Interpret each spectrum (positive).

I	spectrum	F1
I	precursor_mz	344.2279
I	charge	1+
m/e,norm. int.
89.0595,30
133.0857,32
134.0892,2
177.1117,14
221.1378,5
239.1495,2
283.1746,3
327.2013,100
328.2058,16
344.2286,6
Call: Best structure, with high confidence: heptaethylene glycol, OCCOCCOCCOCCOCCOCCOCCO (C14H30O8, [M+NH4]+). Likely class: Organooxygen compounds. Eluted at 2.3 min.
Candidates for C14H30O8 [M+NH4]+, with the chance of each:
heptaethylene glycol, OCCOCCOCCOCCOCCOCCOCCO (0.97)
something else (0.03)
Peaks:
89.0595: C4H9O2+
133.0857: C6H13O3+
177.1117: C8H17O4+ (C6H17NO4 lost)
327.2013: C14H31O8+ (NH3 lost)
344.2286: C14H34NO8+ (precursor)

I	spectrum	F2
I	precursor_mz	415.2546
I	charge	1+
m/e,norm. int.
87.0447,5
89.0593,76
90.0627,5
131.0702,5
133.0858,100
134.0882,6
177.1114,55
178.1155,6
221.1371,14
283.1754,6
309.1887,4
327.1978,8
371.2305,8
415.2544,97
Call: Nonaethylene glycol, C18H38O10, [M+H]+, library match (level 2). SMILES OCCOCCOCCOCCOCCOCCOCCOCCOCCO. Eluted at 2.6 min.
Peaks:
87.0447: C4H7O2+
89.0593: C4H9O2+
131.0702: C6H11O3+
133.0858: C6H13O3+
177.1114: C8H17O4+
221.1371: C10H21O5+ (C8H18O5 lost)
283.1754: C12H27O7+ (C6H12O3 lost)
309.1887: C14H29O7+ (C4H10O3 lost)
415.2544: C18H39O10+ (precursor)

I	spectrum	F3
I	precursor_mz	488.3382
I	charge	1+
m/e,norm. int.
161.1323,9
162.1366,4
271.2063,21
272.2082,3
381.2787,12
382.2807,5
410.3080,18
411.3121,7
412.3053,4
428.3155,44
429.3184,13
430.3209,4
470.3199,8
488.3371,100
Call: C29H46NO5+; most likely C29H45NO5 as [M+H]+. No structure assigned. Eluted at 4.4 min.
Peaks:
161.1323: C12H17+
271.2063: C19H27O+
381.2787: C26H37O2+ (C3H9NO3 lost)
412.3053: C23H42NO5+ (C6H4 lost)
428.3155: C27H42NO3+ (C2H4O2 lost)
488.3371: C29H46NO5+ (precursor)

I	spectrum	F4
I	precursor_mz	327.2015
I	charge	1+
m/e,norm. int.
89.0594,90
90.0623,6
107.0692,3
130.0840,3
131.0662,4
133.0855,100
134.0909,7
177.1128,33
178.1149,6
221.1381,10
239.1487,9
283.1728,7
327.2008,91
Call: Composition C14H31O8+; not identified further. Likely class: Organooxygen compounds. Eluted at 2.3 min.
Peaks:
89.0594: C4H9O2+
133.0855: C6H13O3+ (C8H18O5 lost)
177.1128: C8H17O4+ (C6H14O4 lost)
221.1381: C10H21O5+ (C4H10O3 lost)
239.1487: C10H23O6+ (C4H8O2 lost)
283.1728: C12H27O7+ (C2H4O lost)
327.2008: C14H31O8+ (precursor)

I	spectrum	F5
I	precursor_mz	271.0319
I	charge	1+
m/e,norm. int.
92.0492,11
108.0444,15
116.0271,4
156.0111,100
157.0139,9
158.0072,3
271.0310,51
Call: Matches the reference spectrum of sulfamethizole. Formula C9H10N4O2S2, ion [M+H]+, structure Cc1nnc(NS(=O)(=O)c2ccc(N)cc2)s1. A positional isomer or stereoisomer could give the same spectrum. Eluted at 2.4 min.
Peaks:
92.0492: C6H6N+ (C3H5N3O2S2 lost)
108.0444: C6H6NO+ (C3H5N3OS2 lost)
116.0271: C3H6N3S+ (C6H5NO2S lost)
156.0111: C6H6NO2S+ (C3H5N3S lost)
271.0310: C9H11N4O2S2+ (precursor)

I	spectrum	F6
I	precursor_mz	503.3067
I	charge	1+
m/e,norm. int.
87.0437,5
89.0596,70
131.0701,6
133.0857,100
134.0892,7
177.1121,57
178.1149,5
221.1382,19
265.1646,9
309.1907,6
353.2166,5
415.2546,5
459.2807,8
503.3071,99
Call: [M+H]+, C22H46O12, C(COCCOCCOCCO)OCCOCCOCCOCCOCCOCCOCCO, undecaethylene glycol [level 2] Isomers are not excluded. Eluted at 2.8 min.
Peaks:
87.0437: C4H7O2+
89.0596: C4H9O2+
131.0701: C6H11O3+
133.0857: C6H13O3+
177.1121: C8H17O4+
221.1382: C10H21O5+
265.1646: C12H25O6+
459.2807: C20H43O11+ (C2H4O lost)
503.3071: C22H47O12+ (precursor)

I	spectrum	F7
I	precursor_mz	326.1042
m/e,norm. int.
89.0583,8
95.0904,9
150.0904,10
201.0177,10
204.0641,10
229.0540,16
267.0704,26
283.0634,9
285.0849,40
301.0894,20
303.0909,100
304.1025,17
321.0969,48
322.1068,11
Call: No confident match or formula. Eluted at 4.2 min.

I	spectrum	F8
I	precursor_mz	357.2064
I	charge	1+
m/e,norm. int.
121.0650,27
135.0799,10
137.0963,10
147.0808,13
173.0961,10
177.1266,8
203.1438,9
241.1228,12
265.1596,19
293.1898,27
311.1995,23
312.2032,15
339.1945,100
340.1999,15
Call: Composition C22H29O4+; not identified further. Eluted at 4.1 min.
Peaks:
121.0650: C8H9O+
135.0799: C9H11O+
137.0963: C9H13O+
147.0808: C10H11O+
173.0961: C12H13O+ (C10H16O3 lost)
177.1266: C12H17O+ (C10H12O3 lost)
203.1438: C14H19O+ (C8H10O3 lost)
241.1228: C16H17O2+ (C6H12O2 lost)
265.1596: C19H21O+ (C3H8O3 lost)
293.1898: C21H25O+ (CH2O2 + H2O lost)
311.1995: C21H27O2+ (CH2O2 lost)
339.1945: C22H27O3+ (H2O lost)

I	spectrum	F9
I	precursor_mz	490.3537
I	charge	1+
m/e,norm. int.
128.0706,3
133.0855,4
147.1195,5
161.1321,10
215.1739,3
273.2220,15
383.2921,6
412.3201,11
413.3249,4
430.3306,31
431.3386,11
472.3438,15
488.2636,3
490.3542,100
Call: Composition C29H48NO5+; not identified further. Eluted at 4.2 min.
Peaks:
128.0706: C6H10NO2+
161.1321: C12H17+
273.2220: C19H29O+
383.2921: C26H39O2+ (C3H9NO3 lost)
412.3201: C27H42NO2+ (C2H6O3 lost)
430.3306: C27H44NO3+ (C2H4O2 lost)
431.3386: C27H45NO3+•
472.3438: C29H46NO4+ (H2O lost)
490.3542: C29H48NO5+ (precursor)

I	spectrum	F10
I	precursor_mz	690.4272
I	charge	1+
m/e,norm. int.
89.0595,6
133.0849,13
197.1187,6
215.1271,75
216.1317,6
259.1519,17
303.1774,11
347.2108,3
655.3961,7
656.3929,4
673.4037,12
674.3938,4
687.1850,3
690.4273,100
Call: C31H64NO15+; most likely C31H60O15 as [M+NH4]+. No structure assigned. Eluted at 3.9 min.
Candidates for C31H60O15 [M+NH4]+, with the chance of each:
O=C(O)CCCCCCCC(=O)OCCOCCOCCOCCOCCOCCOCCOCCOCCOCCOCCO (in silico) (0.19)
something else (0.81)
Peaks:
89.0595: C4H9O2+
133.0849: C6H13O3+
215.1271: C11H19O4+
259.1519: C13H23O5+
674.3938: C30H60NO15+ (CH4 lost)
690.4273: C31H64NO15+ (precursor)

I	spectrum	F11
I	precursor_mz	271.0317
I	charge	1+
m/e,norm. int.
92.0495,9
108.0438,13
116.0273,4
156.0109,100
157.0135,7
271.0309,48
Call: C9H10N4O2S2, seen as [M+H]+. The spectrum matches sulfamethizole, c1(S(=O)(=O)Nc2nnc(C)s2)ccc(N)cc1 (MSI level 2). Eluted at 2.5 min.
Peaks:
92.0495: C6H6N+ (C3H5N3O2S2 lost)
108.0438: C6H6NO+ (C3H5N3OS2 lost)
116.0273: C3H6N3S+ (C6H5NO2S lost)
156.0109: C6H6NO2S+ (C3H5N3S lost)
271.0309: C9H11N4O2S2+ (precursor)

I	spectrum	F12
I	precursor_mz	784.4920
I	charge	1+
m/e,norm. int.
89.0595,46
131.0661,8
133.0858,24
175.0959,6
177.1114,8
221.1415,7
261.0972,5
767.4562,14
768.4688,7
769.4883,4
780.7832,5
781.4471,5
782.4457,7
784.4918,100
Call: Best structure, with high confidence: HO-PEG17-OH, OCCOCCOCCOCCOCCOCCOCCOCCOCCOCCOCCOCCOCCOCCOCCOCCOCCO (C34H70O18, [M+NH4]+). Eluted at 3.2 min.
Candidates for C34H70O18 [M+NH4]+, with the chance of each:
HO-PEG17-OH, OCCOCCOCCOCCOCCOCCOCCOCCOCCOCCOCCOCCOCCOCCOCCOCCOCCO (0.98)
something else (0.02)
Peaks:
89.0595: C4H9O2+
133.0858: C6H13O3+
175.0959: C8H15O4+
177.1114: C8H17O4+
221.1415: C13H19NO2+•
261.0972: C11H17O7+
784.4918: C34H74NO18+ (precursor)

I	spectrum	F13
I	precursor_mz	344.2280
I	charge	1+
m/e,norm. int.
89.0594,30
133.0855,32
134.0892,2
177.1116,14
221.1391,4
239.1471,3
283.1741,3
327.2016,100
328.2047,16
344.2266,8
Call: Best structure, with high confidence: heptaethylene glycol, OCCOCCOCCOCCOCCOCCOCCO (C14H30O8, [M+NH4]+). Likely class: Organooxygen compounds. Eluted at 2.3 min.
Candidates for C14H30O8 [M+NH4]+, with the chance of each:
heptaethylene glycol, OCCOCCOCCOCCOCCOCCOCCO (0.97)
something else (0.03)
Peaks:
89.0594: C4H9O2+
133.0855: C6H13O3+
177.1116: C8H17O4+ (C6H17NO4 lost)
327.2016: C14H31O8+ (NH3 lost)
344.2266: C14H34NO8+ (precursor)

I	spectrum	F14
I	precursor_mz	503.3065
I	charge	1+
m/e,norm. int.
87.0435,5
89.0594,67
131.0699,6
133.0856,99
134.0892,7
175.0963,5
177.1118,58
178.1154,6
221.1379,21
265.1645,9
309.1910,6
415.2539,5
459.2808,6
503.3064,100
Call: [M+H]+ of undecaethylene glycol (C22H46O12); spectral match. OCCOCCOCCOCCOCCOCCOCCOCCOCCOCCOCCO. Eluted at 2.8 min.
Peaks:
87.0435: C4H7O2+
89.0594: C4H9O2+
131.0699: C6H11O3+
133.0856: C6H13O3+
175.0963: C8H15O4+
177.1118: C8H17O4+
221.1379: C10H21O5+
265.1645: C12H25O6+
459.2808: C20H43O11+ (C2H4O lost)
503.3064: C22H47O12+ (precursor)

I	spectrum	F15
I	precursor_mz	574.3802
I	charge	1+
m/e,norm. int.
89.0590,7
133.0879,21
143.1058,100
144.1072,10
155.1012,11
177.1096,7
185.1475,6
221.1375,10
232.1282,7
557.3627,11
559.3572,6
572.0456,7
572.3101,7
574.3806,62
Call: Composition C26H56NO12+; not identified further. Eluted at 4.3 min.
Peaks:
89.0590: C4H9O2+
133.0879: C9H11N+•
143.1058: C8H15O2+
221.1375: C10H21O5+
574.3806: C26H56NO12+ (precursor)

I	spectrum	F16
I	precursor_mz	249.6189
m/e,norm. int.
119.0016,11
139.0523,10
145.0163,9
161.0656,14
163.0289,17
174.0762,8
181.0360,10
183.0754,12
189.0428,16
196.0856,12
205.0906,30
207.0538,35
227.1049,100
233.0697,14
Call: Unassigned. Eluted at 2.7 min.

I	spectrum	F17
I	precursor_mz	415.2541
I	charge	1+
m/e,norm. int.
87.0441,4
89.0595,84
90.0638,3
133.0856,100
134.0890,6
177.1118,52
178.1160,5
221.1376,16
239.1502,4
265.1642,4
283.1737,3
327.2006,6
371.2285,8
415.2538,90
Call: [M+H]+, C18H38O10, OCCOCCOCCOCCOCCOCCOCCOCCOCCO, Nonaethylene glycol [level 2]. Eluted at 2.6 min.
Peaks:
87.0441: C4H7O2+
89.0595: C4H9O2+
133.0856: C6H13O3+
177.1118: C8H17O4+
221.1376: C10H21O5+ (C8H18O5 lost)
265.1642: C12H25O6+ (C6H14O4 lost)
283.1737: C12H27O7+ (C6H12O3 lost)
327.2006: C14H31O8+ (C4H8O2 lost)
371.2285: C16H35O9+ (C2H4O lost)
415.2538: C18H39O10+ (precursor)

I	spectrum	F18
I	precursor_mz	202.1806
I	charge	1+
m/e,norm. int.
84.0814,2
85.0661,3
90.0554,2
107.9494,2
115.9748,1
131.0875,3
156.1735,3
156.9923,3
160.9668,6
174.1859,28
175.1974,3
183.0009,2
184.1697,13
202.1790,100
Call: C11H24NO2+; most likely C11H23NO2 as [M+H]+. No structure assigned. Eluted at 4.4 min.
Peaks:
84.0814: C5H10N+ (C6H14O2 lost)
90.0554: C3H8NO2+ (C8H16 lost)
156.1735: C10H22N+ (CH2O2 lost)
174.1859: C10H24NO+ (CO lost)
184.1697: C11H22NO+ (H2O lost)
202.1790: C11H24NO2+ (precursor)

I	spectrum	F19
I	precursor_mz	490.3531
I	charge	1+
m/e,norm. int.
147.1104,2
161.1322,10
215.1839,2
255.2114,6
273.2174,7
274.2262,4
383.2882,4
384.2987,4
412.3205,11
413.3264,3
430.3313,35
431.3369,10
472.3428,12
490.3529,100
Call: C29H48NO5+; most likely C29H47NO5 as [M+H]+. No structure assigned. Likely class: Steroids and steroid derivatives. Eluted at 4.2 min.
Candidates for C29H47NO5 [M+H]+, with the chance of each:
CC(=O)OC1CC(CO)CNC12OC1CC3C4CCC5CC(O)CCC5(C)C4CCC3(C)C1C2C (in silico) (0.15)
CC(=O)OC1CCC2(C)C(CCC3C2CCC2(C)C3CC3OC4(NCC(CO)CC4O)C(C)C32)C1 (in silico) (0.03)
something else (0.82)
Peaks:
161.1322: C12H17+
255.2114: C19H27+
412.3205: C27H42NO2+ (C2H6O3 lost)
430.3313: C27H44NO3+ (C2H4O2 lost)
472.3428: C29H46NO4+ (H2O lost)
490.3529: C29H48NO5+ (precursor)

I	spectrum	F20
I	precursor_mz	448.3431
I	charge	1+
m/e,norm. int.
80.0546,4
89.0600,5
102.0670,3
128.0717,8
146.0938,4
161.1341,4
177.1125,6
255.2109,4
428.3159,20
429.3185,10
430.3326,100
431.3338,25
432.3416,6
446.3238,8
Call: Composition C27H46NO4+; not identified further. Eluted at 3.9 min.
Peaks:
255.2109: C19H27+ (C8H19NO4 lost)
430.3326: C27H44NO3+ (H2O lost)

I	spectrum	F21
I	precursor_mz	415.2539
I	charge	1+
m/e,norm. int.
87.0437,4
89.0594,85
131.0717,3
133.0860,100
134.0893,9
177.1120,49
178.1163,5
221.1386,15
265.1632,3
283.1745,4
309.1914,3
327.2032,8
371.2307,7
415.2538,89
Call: [M+H]+ of Nonaethylene glycol (C18H38O10); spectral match. OCCOCCOCCOCCOCCOCCOCCOCCOCCO Isomers are not excluded. Eluted at 2.6 min.
Peaks:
87.0437: C4H7O2+
89.0594: C4H9O2+
133.0860: C6H13O3+
177.1120: C8H17O4+
221.1386: C10H21O5+ (C8H18O5 lost)
265.1632: C12H25O6+ (C6H14O4 lost)
283.1745: C12H27O7+ (C6H12O3 lost)
309.1914: C14H29O7+ (C4H10O3 lost)
415.2538: C18H39O10+ (precursor)

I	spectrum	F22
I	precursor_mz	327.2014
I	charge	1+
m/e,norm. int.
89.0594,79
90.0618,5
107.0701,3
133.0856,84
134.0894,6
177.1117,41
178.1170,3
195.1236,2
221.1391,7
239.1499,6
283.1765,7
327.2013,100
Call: Composition C14H31O8+; not identified further. Eluted at 2.3 min.
Peaks:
89.0594: C4H9O2+
133.0856: C6H13O3+ (C8H18O5 lost)
177.1117: C8H17O4+ (C6H14O4 lost)
221.1391: C10H21O5+ (C4H10O3 lost)
239.1499: C10H23O6+ (C4H8O2 lost)
327.2013: C14H31O8+ (precursor)

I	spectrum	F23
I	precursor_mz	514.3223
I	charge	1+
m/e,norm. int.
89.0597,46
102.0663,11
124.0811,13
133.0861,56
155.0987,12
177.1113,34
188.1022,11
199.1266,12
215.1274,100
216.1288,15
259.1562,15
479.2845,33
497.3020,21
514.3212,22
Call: C23H48NO11+; most likely C23H44O11 as [M+NH4]+. No structure assigned. Eluted at 3.8 min.
Candidates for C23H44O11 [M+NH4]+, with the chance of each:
O=C(O)CCCCCCCC(=O)OCCOCCOCCOCCOCCOCCOCCO (in silico) (0.18)
something else (0.82)
Peaks:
89.0597: C4H9O2+
133.0861: C6H13O3+
177.1113: C8H17O4+
215.1274: C11H19O4+
259.1562: C16H21NO2+•
479.2845: C23H43O10+ (H2O + NH3 lost)
514.3212: C23H48NO11+ (precursor)

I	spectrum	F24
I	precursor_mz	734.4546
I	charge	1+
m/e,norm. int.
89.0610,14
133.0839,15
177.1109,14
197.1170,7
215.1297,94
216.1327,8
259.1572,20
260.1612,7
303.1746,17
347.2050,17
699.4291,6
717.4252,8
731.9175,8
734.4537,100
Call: Composition C33H68NO16+; not identified further. Eluted at 4.0 min.
Peaks:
177.1109: C8H17O4+
197.1170: C11H17O3+
215.1297: C14H17NO+•
259.1572: C16H21NO2+•
303.1746: C22H23O+
347.2050: C17H31O7+
717.4252: C33H65O16+ (NH3 lost)
734.4537: C33H68NO16+ (precursor)

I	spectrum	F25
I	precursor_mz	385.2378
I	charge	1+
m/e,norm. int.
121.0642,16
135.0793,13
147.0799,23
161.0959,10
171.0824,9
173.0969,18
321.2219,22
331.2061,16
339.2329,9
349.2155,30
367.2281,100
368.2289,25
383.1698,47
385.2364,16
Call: C24H33O4+; most likely C24H32O4 as [M+H]+. No structure assigned. Eluted at 4.6 min.
Candidates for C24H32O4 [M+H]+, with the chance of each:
CC(CCC(=O)O)C1CCC2C3CCC4=CC(=O)C=CC4(C)C3CC(=O)C12C (0.29)
CC12C=CC(=O)C=C1CCC1C2CCC2(C)C1C1CCC1C2(O)CCC(=O)O (0.07)
something else (0.64)
Peaks:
121.0642: C8H9O+
135.0793: C9H11O+
147.0799: C10H11O+
161.0959: C11H13O+
321.2219: C23H29O+ (CH2O2 + H2O lost)
331.2061: C24H27O+ (3 H2O lost)
339.2329: C23H31O2+ (CH2O2 lost)
349.2155: C24H29O2+ (2 H2O lost)
367.2281: C24H31O3+ (H2O lost)
385.2364: C24H33O4+ (precursor)

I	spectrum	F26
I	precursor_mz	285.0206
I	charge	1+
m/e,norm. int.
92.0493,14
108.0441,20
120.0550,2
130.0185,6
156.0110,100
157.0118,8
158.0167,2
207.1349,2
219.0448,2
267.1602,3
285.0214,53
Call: Best structure, with high confidence: Sulfachloropyridazine, Nc1ccc(S(=O)(=O)Nc2ccc(Cl)nn2)cc1 (C10H9ClN4O2S, [M+H]+). Eluted at 2.8 min.
Candidates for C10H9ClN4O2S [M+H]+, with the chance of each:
Sulfachloropyridazine, Nc1ccc(S(=O)(=O)Nc2ccc(Cl)nn2)cc1 (0.90)
Sulfaclozine, Nc1ccc(S(=O)(=O)Nc2cncc(Cl)n2)cc1 (0.04)
something else (0.06)
Peaks:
92.0493: C6H6N+ (C4H4ClN3O2S lost)
108.0441: C6H6NO+ (C4H4ClN3OS lost)
156.0110: C6H6NO2S+ (C4H4ClN3 lost)
285.0214: C10H10ClN4O2S+ (precursor)

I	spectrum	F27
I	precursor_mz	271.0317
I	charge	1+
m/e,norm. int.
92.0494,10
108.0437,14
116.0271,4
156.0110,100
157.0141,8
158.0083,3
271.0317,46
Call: sulfamethizole, C9H10N4O2S2, [M+H]+, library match (level 2). SMILES Cc1nnc(NS(=O)(=O)c2ccc(N)cc2)s1. Eluted at 2.5 min.
Peaks:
92.0494: C6H6N+ (C3H5N3O2S2 lost)
108.0437: C6H6NO+ (C3H5N3OS2 lost)
116.0271: C3H6N3S+ (C6H5NO2S lost)
156.0110: C6H6NO2S+ (C3H5N3S lost)
158.0083: C6H8NS2+ (C3H3N3O2 lost)
271.0317: C9H11N4O2S2+ (precursor)

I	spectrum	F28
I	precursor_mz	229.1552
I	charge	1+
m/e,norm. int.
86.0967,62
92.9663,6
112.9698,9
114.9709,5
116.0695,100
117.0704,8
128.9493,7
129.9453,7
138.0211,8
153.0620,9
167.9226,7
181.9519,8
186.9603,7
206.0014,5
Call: C11H21N2O3+; most likely C11H20N2O3 as [M+H]+. No structure assigned. Eluted at 1.6 min.
Candidates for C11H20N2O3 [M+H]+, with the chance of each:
H-Ile-Pro-OH, CCC(C)C(N)C(=O)N1CCCC1C(=O)O (0.18)
Leucylproline, CC(C)CC(N)C(=O)N1CCCC1C(=O)O (0.08)
something else (0.74)
Peaks:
86.0967: C5H12N+ (C6H9NO3 lost)
116.0695: C5H10NO2+ (C6H11NO lost)

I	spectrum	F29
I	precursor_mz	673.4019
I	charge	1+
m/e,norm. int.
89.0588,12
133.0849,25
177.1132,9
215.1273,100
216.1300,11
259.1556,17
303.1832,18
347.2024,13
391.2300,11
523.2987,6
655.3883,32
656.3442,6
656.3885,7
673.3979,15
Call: C31H61O15+; most likely C31H60O15 as [M+H]+. No structure assigned. Eluted at 3.9 min.
Candidates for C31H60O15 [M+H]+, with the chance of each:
O=C(O)CCCCCCCC(=O)OCCOCCOCCOCCOCCOCCOCCOCCOCCOCCOCCO (in silico) (0.22)
something else (0.78)
Peaks:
89.0588: C4H9O2+
133.0849: C6H13O3+
215.1273: C11H19O4+
391.2300: C19H35O8+
655.3883: C31H59O14+ (H2O lost)
673.3979: C31H61O15+ (precursor)

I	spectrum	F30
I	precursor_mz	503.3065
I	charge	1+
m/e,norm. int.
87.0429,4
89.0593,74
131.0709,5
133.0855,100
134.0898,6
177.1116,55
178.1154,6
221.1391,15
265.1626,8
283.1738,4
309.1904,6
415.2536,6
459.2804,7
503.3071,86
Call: Neutral formula C22H46O12 ([M+H]+); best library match undecaethylene glycol, SMILES OCCOCCOCCOCCOCCOCCOCCOCCOCCOCCOCCO. Eluted at 2.8 min.
Peaks:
87.0429: C4H7O2+
89.0593: C4H9O2+
131.0709: C6H11O3+
133.0855: C6H13O3+
177.1116: C8H17O4+
221.1391: C10H21O5+
265.1626: C12H25O6+
283.1738: C12H27O7+
459.2804: C20H43O11+ (C2H4O lost)
503.3071: C22H47O12+ (precursor)

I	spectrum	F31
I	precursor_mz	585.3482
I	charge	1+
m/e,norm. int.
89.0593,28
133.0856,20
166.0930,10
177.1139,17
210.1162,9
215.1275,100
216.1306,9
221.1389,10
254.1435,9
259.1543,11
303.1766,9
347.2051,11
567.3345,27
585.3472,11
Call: C27H53O13+; most likely C27H52O13 as [M+H]+. No structure assigned. Eluted at 3.9 min.
Candidates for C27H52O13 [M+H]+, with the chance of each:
O=C(O)CCCCCCCC(=O)OCCOCCOCCOCCOCCOCCOCCOCCOCCO (in silico) (0.17)
O=C(CCCCCCCC(=O)OCCOCCOCCOCCOCCO)OCCOCCOCCOCCO (in silico) (0.04)
something else (0.79)
Peaks:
89.0593: C4H9O2+
133.0856: C6H13O3+
215.1275: C11H19O4+
221.1389: C10H21O5+
259.1543: C13H23O5+
347.2051: C17H31O7+
567.3345: C27H51O12+ (H2O lost)
585.3472: C27H53O13+ (precursor)

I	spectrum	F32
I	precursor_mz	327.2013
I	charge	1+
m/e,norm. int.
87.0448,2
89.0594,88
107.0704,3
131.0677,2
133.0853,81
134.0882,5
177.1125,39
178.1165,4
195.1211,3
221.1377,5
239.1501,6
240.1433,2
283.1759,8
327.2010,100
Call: Composition C14H31O8+; not identified further. Eluted at 2.3 min.
Peaks:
89.0594: C4H9O2+
133.0853: C6H13O3+ (C8H18O5 lost)
177.1125: C8H17O4+ (C6H14O4 lost)
221.1377: C10H21O5+ (C4H10O3 lost)
283.1759: C12H27O7+ (C2H4O lost)
327.2010: C14H31O8+ (precursor)

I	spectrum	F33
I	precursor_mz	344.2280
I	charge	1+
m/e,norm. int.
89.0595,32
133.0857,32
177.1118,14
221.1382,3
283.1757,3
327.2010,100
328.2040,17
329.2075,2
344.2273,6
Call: Best structure, with high confidence: heptaethylene glycol, OCCOCCOCCOCCOCCOCCOCCO (C14H30O8, [M+NH4]+). Eluted at 2.3 min.
Candidates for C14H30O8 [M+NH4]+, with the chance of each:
heptaethylene glycol, OCCOCCOCCOCCOCCOCCOCCO (0.97)
something else (0.03)
Peaks:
89.0595: C4H9O2+
133.0857: C6H13O3+
177.1118: C8H17O4+ (C6H17NO4 lost)
327.2010: C14H31O8+ (NH3 lost)
344.2273: C14H34NO8+ (precursor)

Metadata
Sample origin: Homo sapiens
MS platform: maXis
Study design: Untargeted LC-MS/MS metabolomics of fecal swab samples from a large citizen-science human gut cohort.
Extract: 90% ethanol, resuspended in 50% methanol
Clinical group: healthy
Material: feces
Data set: AmericanGut3K dataset
Keywords: Fecal
